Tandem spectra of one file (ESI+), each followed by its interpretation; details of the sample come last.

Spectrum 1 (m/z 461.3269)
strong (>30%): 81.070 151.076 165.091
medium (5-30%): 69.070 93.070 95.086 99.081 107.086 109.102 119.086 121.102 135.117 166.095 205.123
Ion formula C28H45O5+; adduct and structure open. (p = 0.97). RT = 5.1 min.
Peaks: m/z 69.070 C5H9+ | m/z 81.070 C6H9+ | m/z 93.070 C7H9+ | m/z 95.086 C7H11+ | m/z 99.081 C6H11O+ | m/z 107.086 C8H11+ | m/z 109.102 C8H13+ | m/z 119.086 C9H11+ | m/z 121.102 C9H13+ | m/z 135.117 C10H15+ | m/z 151.076 C9H11O2+ | m/z 165.091 C10H13O2+ | m/z 205.123 C13H17O2+

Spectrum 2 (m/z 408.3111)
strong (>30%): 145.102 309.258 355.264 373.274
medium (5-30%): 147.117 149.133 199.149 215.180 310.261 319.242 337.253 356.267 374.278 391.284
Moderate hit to 12-Ketolithocholic acid, CC(CCC(=O)O)C1CCC2C3CCC4CC(O)CCC4(C)C3CC(=O)C12C; C24H38O4 as [M+NH4]+. The formula is firmer than the structure. RT = 4.7 min.
Peaks: m/z 145.102 C11H13+ | m/z 147.117 C11H15+ | m/z 149.133 C11H17+ | m/z 199.149 C15H19+ | m/z 215.180 C16H23+ | m/z 309.258 C23H33+ (CH9NO4 lost) | m/z 337.253 C24H33O+ (H9NO3 lost) | m/z 355.264 C24H35O2+ (2 H2O + NH3 lost) | m/z 373.274 C24H37O3+ (H2O + NH3 lost) | m/z 391.284 C24H39O4+ (NH3 lost)

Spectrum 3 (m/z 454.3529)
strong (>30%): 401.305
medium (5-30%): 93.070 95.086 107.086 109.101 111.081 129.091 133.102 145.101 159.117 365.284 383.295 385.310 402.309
C26H48NO5+; most likely C26H44O5 as [M+NH4]+. No structure assigned. Likely class: Steroids and steroid derivatives. (p = 0.92). RT = 4.1 min.
Peaks: m/z 93.070 C7H9+ | m/z 95.086 C7H11+ | m/z 107.086 C8H11+ | m/z 109.101 C8H13+ | m/z 111.081 C7H11O+ | m/z 129.091 C7H13O2+ | m/z 133.102 C10H13+ | m/z 145.101 C11H13+ | m/z 159.117 C12H15+ | m/z 365.284 C26H37O+ (H11NO4 lost) | m/z 383.295 C26H39O2+ (H9NO3 lost) | m/z 401.305 C26H41O3+ (2 H2O + NH3 lost)

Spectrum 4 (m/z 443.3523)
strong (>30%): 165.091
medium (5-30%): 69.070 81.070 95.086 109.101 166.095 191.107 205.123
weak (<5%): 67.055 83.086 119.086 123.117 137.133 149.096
Ion formula C29H47O3+; adduct and structure open. Likely class: Prenol lipids. (p = 1.00). RT = 5.6 min.
Peaks: m/z 69.070 C5H9+ | m/z 81.070 C6H9+ | m/z 95.086 C7H11+ | m/z 109.101 C8H13+ | m/z 123.117 C9H15+ | m/z 137.133 C10H17+ | m/z 165.091 C10H13O2+ | m/z 191.107 C12H15O2+ | m/z 205.123 C13H17O2+

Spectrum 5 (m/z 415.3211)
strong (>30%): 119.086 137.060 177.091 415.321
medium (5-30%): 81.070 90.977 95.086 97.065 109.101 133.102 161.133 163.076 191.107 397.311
Ion formula C27H43O3+; adduct and structure open. Likely class: Prenol lipids. (p = 0.99). RT = 5.5 min.
Peaks: m/z 81.070 C6H9+ | m/z 95.086 C7H11+ | m/z 97.065 C6H9O+ | m/z 109.101 C8H13+ | m/z 119.086 C9H11+ | m/z 133.102 C10H13+ | m/z 137.060 C8H9O2+ | m/z 161.133 C12H17+ | m/z 163.076 C10H11O2+ | m/z 177.091 C11H13O2+ | m/z 191.107 C12H15O2+ | m/z 397.311 C27H41O2+ (H2O lost) | m/z 415.321 C27H43O3+ (precursor)

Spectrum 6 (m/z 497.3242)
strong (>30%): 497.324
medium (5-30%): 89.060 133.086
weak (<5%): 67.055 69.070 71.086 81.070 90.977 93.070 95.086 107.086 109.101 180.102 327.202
Ion formula C29H46NaO5+; adduct and structure open. Another ion of the same compound would help confirm this. (p = 0.94). RT = 5.6 min.
Peaks: m/z 67.055 C5H7+ | m/z 69.070 C5H9+ | m/z 71.086 C5H11+ | m/z 81.070 C6H9+ | m/z 93.070 C7H9+ | m/z 95.086 C7H11+ | m/z 107.086 C8H11+ | m/z 109.101 C8H13+ | m/z 497.324 C29H46NaO5+ (precursor)

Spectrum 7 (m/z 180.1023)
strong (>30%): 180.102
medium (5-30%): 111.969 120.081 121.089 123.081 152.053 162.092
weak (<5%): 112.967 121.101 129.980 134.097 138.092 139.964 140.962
Ion formula C10H14NO2+; adduct and structure open. (p = 0.94). RT = 3.5 min.
Peaks: m/z 120.081 C8H10N+ (C2H4O2 lost) | m/z 121.089 C8H11N+• | m/z 121.101 C9H13+ (CHNO2 lost) | m/z 123.081 C8H11O+ (C2H3NO lost) | m/z 134.097 C9H12N+ (CH2O2 lost) | m/z 138.092 C8H12NO+ (C2H2O lost) | m/z 162.092 C10H12NO+ (H2O lost) | m/z 180.102 C10H14NO2+ (precursor)

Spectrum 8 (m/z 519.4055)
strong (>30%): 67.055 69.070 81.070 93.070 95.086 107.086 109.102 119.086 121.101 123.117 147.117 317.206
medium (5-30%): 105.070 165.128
C32H55O5+; most likely C32H54O5 as [M+H]+. No structure assigned. (p = 0.72). RT = 6.3 min.
Peaks: m/z 67.055 C5H7+ | m/z 69.070 C5H9+ | m/z 81.070 C6H9+ | m/z 93.070 C7H9+ | m/z 95.086 C7H11+ | m/z 105.070 C8H9+ | m/z 107.086 C8H11+ | m/z 109.102 C8H13+ | m/z 119.086 C9H11+ | m/z 121.101 C9H13+ | m/z 123.117 C9H15+ | m/z 147.117 C11H15+ | m/z 165.128 C11H17O+

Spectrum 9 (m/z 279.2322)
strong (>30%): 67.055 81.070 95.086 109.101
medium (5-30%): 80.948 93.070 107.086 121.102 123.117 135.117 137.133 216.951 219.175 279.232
Ion formula C18H31O2+; adduct and structure open. Likely class: Fatty Acyls. (p = 1.00). RT = 5.1 min.
Peaks: m/z 67.055 C5H7+ | m/z 81.070 C6H9+ | m/z 93.070 C7H9+ | m/z 95.086 C7H11+ | m/z 107.086 C8H11+ | m/z 109.101 C8H13+ | m/z 121.102 C9H13+ | m/z 123.117 C9H15+ | m/z 135.117 C10H15+ | m/z 137.133 C10H17+ | m/z 219.175 C15H23O+ (C3H8O lost) | m/z 279.232 C18H31O2+ (precursor)

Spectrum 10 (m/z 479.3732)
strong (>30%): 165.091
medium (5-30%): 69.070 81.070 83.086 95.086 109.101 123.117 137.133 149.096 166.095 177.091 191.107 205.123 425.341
C29H51O5+; most likely C29H50O5 as [M+H]+. No structure assigned. (p = 0.96). RT = 5.5 min.
Ranked candidates for C29H50O5 [M+H]+: 0.30 Cc1c(C)c2c(c(C)c1O)CCC(C)(CCCC(C)CCCC(C)(O)CCC(O)C(C)(C)O)O2 | 0.12 Cc1c(C)c2c(c(C)c1O)CCC(C)(CCCC(CO)CCCC(CO)CCCC(C)CO)O2 | 0.06 CCC(O)C(O)CCC(C)(O)CCCC(C)CCCC1(C)CCc2c(C)c(O)c(C)c(C)c2O1 | 0.52 other
Peaks: m/z 69.070 C5H9+ | m/z 81.070 C6H9+ | m/z 83.086 C6H11+ | m/z 95.086 C7H11+ | m/z 109.101 C8H13+ | m/z 123.117 C9H15+ | m/z 137.133 C10H17+ | m/z 149.096 C10H13O+ | m/z 165.091 C10H13O2+ | m/z 177.091 C11H13O2+ | m/z 191.107 C12H15O2+ | m/z 205.123 C13H17O2+ | m/z 425.341 C29H45O2+ (3 H2O lost)

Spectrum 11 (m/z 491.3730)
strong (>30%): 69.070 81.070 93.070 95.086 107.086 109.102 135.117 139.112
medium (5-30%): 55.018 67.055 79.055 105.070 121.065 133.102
Ion formula C30H51O5+; adduct and structure open. (p = 1.00). RT = 5.7 min.
Peaks: m/z 55.018 C3H3O+ | m/z 67.055 C5H7+ | m/z 69.070 C5H9+ | m/z 79.055 C6H7+ | m/z 81.070 C6H9+ | m/z 93.070 C7H9+ | m/z 95.086 C7H11+ | m/z 105.070 C8H9+ | m/z 107.086 C8H11+ | m/z 109.102 C8H13+ | m/z 121.065 C8H9O+ | m/z 133.102 C10H13+ | m/z 135.117 C10H15+ | m/z 139.112 C9H15O+

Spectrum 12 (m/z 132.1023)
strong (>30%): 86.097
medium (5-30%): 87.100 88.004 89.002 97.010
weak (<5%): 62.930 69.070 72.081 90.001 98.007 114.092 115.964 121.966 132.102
C6H14NO2+; most likely C6H13NO2 as [M+H]+. No structure assigned. (p = 0.99). RT = 5.8 min.
Ranked candidates for C6H13NO2 [M+H]+: 0.13 Leucine, CC(C)CC(N)C(=O)O | 0.06 Isoleucine, CCC(C)C(N)C(=O)O | 0.04 Norleucine, CCCCC(N)C(=O)O | 0.77 other
Peaks: m/z 86.097 C5H12N+ (CH2O2 lost) | m/z 132.102 C6H14NO2+ (precursor)

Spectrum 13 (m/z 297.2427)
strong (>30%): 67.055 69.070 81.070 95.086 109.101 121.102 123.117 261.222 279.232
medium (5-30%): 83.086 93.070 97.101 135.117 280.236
Ion formula C18H33O3+; adduct and structure open. (p = 1.00). RT = 4.6 min.
Peaks: m/z 67.055 C5H7+ | m/z 69.070 C5H9+ | m/z 81.070 C6H9+ | m/z 83.086 C6H11+ | m/z 93.070 C7H9+ | m/z 95.086 C7H11+ | m/z 97.101 C7H13+ | m/z 109.101 C8H13+ | m/z 121.102 C9H13+ | m/z 123.117 C9H15+ | m/z 135.117 C10H15+ | m/z 261.222 C18H29O+ (2 H2O lost) | m/z 279.232 C18H31O2+ (H2O lost)

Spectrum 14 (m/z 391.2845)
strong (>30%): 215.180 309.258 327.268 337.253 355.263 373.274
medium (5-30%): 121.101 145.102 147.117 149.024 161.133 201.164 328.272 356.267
Neutral formula C24H38O4 ([M+H]+); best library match 12-Ketolithocholic acid, SMILES CC(CCC(=O)O)C1CCC2C3CCC4CC(O)CCC4(C)C3CC(=O)C12C. RT = 4.5 min.
Peaks: m/z 121.101 C9H13+ | m/z 145.102 C11H13+ | m/z 147.117 C11H15+ | m/z 161.133 C12H17+ | m/z 201.164 C15H21+ | m/z 215.180 C16H23+ | m/z 309.258 C23H33+ (CH6O4 lost) | m/z 327.268 C23H35O+ (CH2O2 + H2O lost) | m/z 337.253 C24H33O+ (3 H2O lost) | m/z 355.263 C24H35O2+ (2 H2O lost) | m/z 373.274 C24H37O3+ (H2O lost)

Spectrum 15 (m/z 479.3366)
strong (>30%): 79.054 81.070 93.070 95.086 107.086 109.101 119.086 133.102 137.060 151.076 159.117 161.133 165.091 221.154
C28H47O6+; most likely C28H46O6 as [M+H]+. No structure assigned. (p = 0.81). RT = 4.6 min.
Peaks: m/z 79.054 C6H7+ | m/z 81.070 C6H9+ | m/z 93.070 C7H9+ | m/z 95.086 C7H11+ | m/z 107.086 C8H11+ | m/z 109.101 C8H13+ | m/z 119.086 C9H11+ | m/z 133.102 C10H13+ | m/z 137.060 C8H9O2+ | m/z 151.076 C9H11O2+ | m/z 159.117 C12H15+ | m/z 161.133 C12H17+ | m/z 165.091 C10H13O2+ | m/z 221.154 C14H21O2+

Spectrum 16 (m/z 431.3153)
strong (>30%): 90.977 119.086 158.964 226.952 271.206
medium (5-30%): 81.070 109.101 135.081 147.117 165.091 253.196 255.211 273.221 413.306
C27H43O4+; most likely C27H42O4 as [M+H]+. No structure assigned. (p = 0.94). RT = 5.6 min.
Peaks: m/z 81.070 C6H9+ | m/z 109.101 C8H13+ | m/z 119.086 C9H11+ | m/z 135.081 C9H11O+ | m/z 147.117 C11H15+ | m/z 165.091 C10H13O2+ | m/z 253.196 C19H25+ | m/z 255.211 C19H27+ | m/z 271.206 C19H27O+ | m/z 273.221 C19H29O+ | m/z 413.306 C27H41O3+ (H2O lost)

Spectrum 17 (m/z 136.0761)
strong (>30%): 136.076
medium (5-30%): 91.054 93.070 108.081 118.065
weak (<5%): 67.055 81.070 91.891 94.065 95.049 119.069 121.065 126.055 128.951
Ion formula C8H10NO+; adduct and structure open. (p = 1.00). RT = 3.1 min.
Peaks: m/z 67.055 C5H7+ (C3H3NO lost) | m/z 81.070 C6H9+ (C2HNO lost) | m/z 91.054 C7H7+ (CH3NO lost) | m/z 93.070 C7H9+ (HNCO lost) | m/z 94.065 C6H8N+ (C2H2O lost) | m/z 95.049 C6H7O+ (C2H3N lost) | m/z 108.081 C7H10N+ (CO lost) | m/z 118.065 C8H8N+ (H2O lost) | m/z 136.076 C8H10NO+ (precursor)

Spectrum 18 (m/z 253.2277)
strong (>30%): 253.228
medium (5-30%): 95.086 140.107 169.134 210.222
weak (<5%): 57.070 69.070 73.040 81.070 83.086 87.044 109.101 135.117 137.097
Ion formula C15H29N2O+; adduct and structure open. (p = 0.95). RT = 5.3 min.
Peaks: m/z 57.070 C4H9+ | m/z 69.070 C5H9+ | m/z 73.040 C2H5N2O+ | m/z 81.070 C6H9+ | m/z 83.086 C6H11+ | m/z 95.086 C7H11+ | m/z 109.101 C8H13+ | m/z 135.117 C10H15+ | m/z 137.097 C9H13O+ | m/z 140.107 C8H14NO+ | m/z 169.134 C9H17N2O+ (C6H12 lost) | m/z 210.222 C14H28N+ (HNCO lost) | m/z 253.228 C15H29N2O+ (precursor)

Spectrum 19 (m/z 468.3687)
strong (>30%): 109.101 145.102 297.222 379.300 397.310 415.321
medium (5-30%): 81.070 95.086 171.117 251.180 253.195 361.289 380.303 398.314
C27H50NO5+; most likely C27H46O5 as [M+NH4]+. No structure assigned. (p = 0.95). RT = 4.1 min.
Peaks: m/z 81.070 C6H9+ | m/z 95.086 C7H11+ | m/z 109.101 C8H13+ | m/z 145.102 C11H13+ | m/z 171.117 C13H15+ | m/z 251.180 C19H23+ | m/z 253.195 C19H25+ | m/z 379.300 C27H39O+ (H11NO4 lost) | m/z 397.310 C27H41O2+ (H9NO3 lost) | m/z 415.321 C27H43O3+ (2 H2O + NH3 lost)

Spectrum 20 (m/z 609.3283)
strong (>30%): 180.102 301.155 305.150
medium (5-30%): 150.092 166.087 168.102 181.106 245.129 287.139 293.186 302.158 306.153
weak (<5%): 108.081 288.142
Ion formula C33H45N4O7+; adduct and structure open. Likely class: Tetrapyrroles and derivatives. (p = 0.97). RT = 4.0 min.
Peaks: m/z 108.081 C7H10N+ | m/z 150.092 C9H12NO+ | m/z 166.087 C9H12NO2+ | m/z 168.102 C9H14NO2+ | m/z 180.102 C10H14NO2+ | m/z 245.129 C14H17N2O2+ | m/z 287.139 C16H19N2O3+ | m/z 293.186 C16H25N2O3+ | m/z 301.155 C17H21N2O3+ | m/z 305.150 C16H21N2O4+

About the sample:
Species: Homo sapiens
Acquired on: Q Exactive
Study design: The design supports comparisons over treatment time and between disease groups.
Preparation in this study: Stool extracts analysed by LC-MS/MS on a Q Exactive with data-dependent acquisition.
Run details: clinical group: inflammatory bowel disease; material: feces; time: week 4
Title: Untargeted Metabolomics Samples UCSD
Repository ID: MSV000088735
